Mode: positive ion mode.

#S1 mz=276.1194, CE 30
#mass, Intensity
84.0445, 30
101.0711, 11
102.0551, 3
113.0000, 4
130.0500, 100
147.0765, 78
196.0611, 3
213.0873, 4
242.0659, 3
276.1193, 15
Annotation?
Neutral formula C10H17N3O6 ([M+H]+); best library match gamma-Glutamylglutamine, SMILES NC(=O)CCC(NC(=O)CCC(N)C(=O)O)C(=O)O. The spectrum does not separate it from Glu-Gln (NC(=O)CCC(NC(=O)C(N)CCC(=O)O)C(=O)O). Class: Organic acids and derivatives / Carboxylic acids and derivatives. It comes off at 9.5 min.
Annotated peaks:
  m/z 276.1193 C10H18N3O6+ (precursor)
  m/z 213.0873 C9H13N2O4+
  m/z 196.0611 C9H10NO4+
  m/z 147.0765 C5H11N2O3+
  m/z 130.0500 C5H8NO3+
  m/z 102.0551 C4H8NO2+
  m/z 101.0711 C4H9N2O+
  m/z 84.0445 C4H6NO+

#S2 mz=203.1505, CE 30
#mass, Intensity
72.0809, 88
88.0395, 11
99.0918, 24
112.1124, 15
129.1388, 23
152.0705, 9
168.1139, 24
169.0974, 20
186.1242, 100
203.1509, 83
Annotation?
Composition C8H19N4O2+; not identified further. It comes off at 9.5 min.
Annotated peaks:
  m/z 203.1509 C8H19N4O2+ (precursor)
  m/z 186.1242 C8H16N3O2+
  m/z 168.1139 C8H14N3O+
  m/z 129.1388 C7H17N2+
  m/z 112.1124 C7H14N+
  m/z 99.0918 C5H11N2+
  m/z 88.0395 C3H6NO2+
  m/z 72.0809 C4H10N+

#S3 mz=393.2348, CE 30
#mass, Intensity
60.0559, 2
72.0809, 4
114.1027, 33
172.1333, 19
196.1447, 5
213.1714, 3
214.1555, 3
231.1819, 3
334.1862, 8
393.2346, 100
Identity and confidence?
Likely formula C16H32N4O7 ([M+H]+, ion C16H33N4O7+). Likely class: Fatty Acyls. It comes off at 9.5 min.
Annotated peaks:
  m/z 393.2346 C16H33N4O7+ (precursor)
  m/z 334.1862 C15H28NO7+
  m/z 231.1819 C10H23N4O2+
  m/z 214.1555 C10H20N3O2+
  m/z 213.1714 C10H21N4O+
  m/z 196.1447 C10H18N3O+
  m/z 172.1333 C9H18NO2+
  m/z 114.1027 C5H12N3+
  m/z 72.0809 C4H10N+
Chance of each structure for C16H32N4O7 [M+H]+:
  CC(CCOC1OC(CO)C(O)C(O)C1O)C(=O)NCCCCNC(=N)N (in silico) (0.09)
  CCC(COC1OC(CO)C(O)C(O)C1O)C(=O)NCCCCNC(=N)N (in silico) (0.07)
  other (0.84)

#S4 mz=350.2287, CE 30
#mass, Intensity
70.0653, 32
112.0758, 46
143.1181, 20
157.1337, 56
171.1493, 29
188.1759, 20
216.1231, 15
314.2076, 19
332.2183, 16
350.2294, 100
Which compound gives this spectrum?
Likely formula C15H31N3O6 ([M+H]+, ion C15H32N3O6+). It comes off at 9.5 min.
Annotated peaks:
  m/z 350.2294 C15H32N3O6+ (precursor)
  m/z 332.2183 C15H30N3O5+
  m/z 314.2076 C15H28N3O4+
  m/z 216.1231 C10H18NO4+
  m/z 188.1759 C9H22N3O+
  m/z 171.1493 C9H19N2O+
  m/z 157.1337 C8H17N2O+
  m/z 143.1181 C7H15N2O+
  m/z 112.0758 C6H10NO+
  m/z 70.0653 C4H8N+

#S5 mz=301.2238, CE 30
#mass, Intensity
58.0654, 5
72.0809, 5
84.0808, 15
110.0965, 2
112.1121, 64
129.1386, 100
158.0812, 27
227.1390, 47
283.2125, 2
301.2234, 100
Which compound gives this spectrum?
Likely formula C14H28N4O3 ([M+H]+, ion C14H29N4O3+). It comes off at 9.6 min.
Annotated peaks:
  m/z 301.2234 C14H29N4O3+ (precursor)
  m/z 227.1390 C11H19N2O3+
  m/z 158.0812 C7H12NO3+
  m/z 129.1386 C7H17N2+
  m/z 112.1121 C7H14N+
  m/z 84.0808 C5H10N+
  m/z 72.0809 C4H10N+
  m/z 58.0654 C3H8N+
Chance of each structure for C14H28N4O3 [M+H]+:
  NCCCNCCCCNCCCNC(=O)C=CC(=O)O (in silico) (0.15)
  other (0.85)

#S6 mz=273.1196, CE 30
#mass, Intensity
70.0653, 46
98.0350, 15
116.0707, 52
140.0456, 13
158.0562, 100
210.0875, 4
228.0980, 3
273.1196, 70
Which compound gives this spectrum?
Likely formula C10H16N4O5 ([M+H]+, ion C10H17N4O5+). Likely class: Carboxylic acids and derivatives. It comes off at 9.6 min.
Annotated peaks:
  m/z 273.1196 C10H17N4O5+ (precursor)
  m/z 210.0875 C9H12N3O3+
  m/z 158.0562 C5H8N3O3+
  m/z 140.0456 C5H6N3O2+
  m/z 116.0707 C5H10NO2+
  m/z 98.0350 C3H4N3O+
  m/z 70.0653 C4H8N+
Chance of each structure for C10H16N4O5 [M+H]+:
  NC(CCCN=C1NC(=O)C(CC(=O)O)N1)C(=O)O (in silico) (0.21)
  other (0.79)

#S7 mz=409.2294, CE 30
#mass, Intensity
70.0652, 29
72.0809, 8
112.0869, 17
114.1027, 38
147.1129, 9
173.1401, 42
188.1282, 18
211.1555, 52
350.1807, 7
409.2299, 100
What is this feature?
C16H33N4O8+ fits the precursor and fragments; [M+H]+ of C16H32N4O8. Structure not assigned. It comes off at 9.6 min.
Annotated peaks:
  m/z 409.2299 C16H33N4O8+ (precursor)
  m/z 350.1807 C15H28NO8+
  m/z 211.1555 C10H19N4O+
  m/z 188.1282 C9H18NO3+
  m/z 173.1401 C7H17N4O+
  m/z 147.1129 C6H15N2O2+
  m/z 114.1027 C5H12N3+
  m/z 112.0869 C5H10N3+
  m/z 72.0809 C4H10N+
  m/z 70.0652 C4H8N+

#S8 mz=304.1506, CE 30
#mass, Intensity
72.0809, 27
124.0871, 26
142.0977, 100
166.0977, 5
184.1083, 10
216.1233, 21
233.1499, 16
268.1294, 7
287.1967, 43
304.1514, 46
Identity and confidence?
Likely formula C12H21N3O6 ([M+H]+, ion C12H22N3O6+). It comes off at 9.6 min.
Annotated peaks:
  m/z 304.1514 C12H22N3O6+ (precursor)
  m/z 268.1294 C12H18N3O4+
  m/z 233.1499 C10H21N2O4+
  m/z 216.1233 C10H18NO4+
  m/z 184.1083 C8H14N3O2+
  m/z 166.0977 C8H12N3O+
  m/z 142.0977 C6H12N3O+
  m/z 124.0871 C6H10N3+
  m/z 72.0809 C4H10N+
Chance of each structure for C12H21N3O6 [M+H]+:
  NC(COC1OC(CO)C(O)C(O)C1O)Cc1c[nH]cn1 (in silico) (0.13)
  other (0.87)

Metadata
Organism or sample type: Arabidopsis thaliana
Instrument: Thermo Q Exactive HF hybrid Orbitrap
Run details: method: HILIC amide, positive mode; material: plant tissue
Dataset: Arabidopsis Nit1 knockout metabolomics
Accession: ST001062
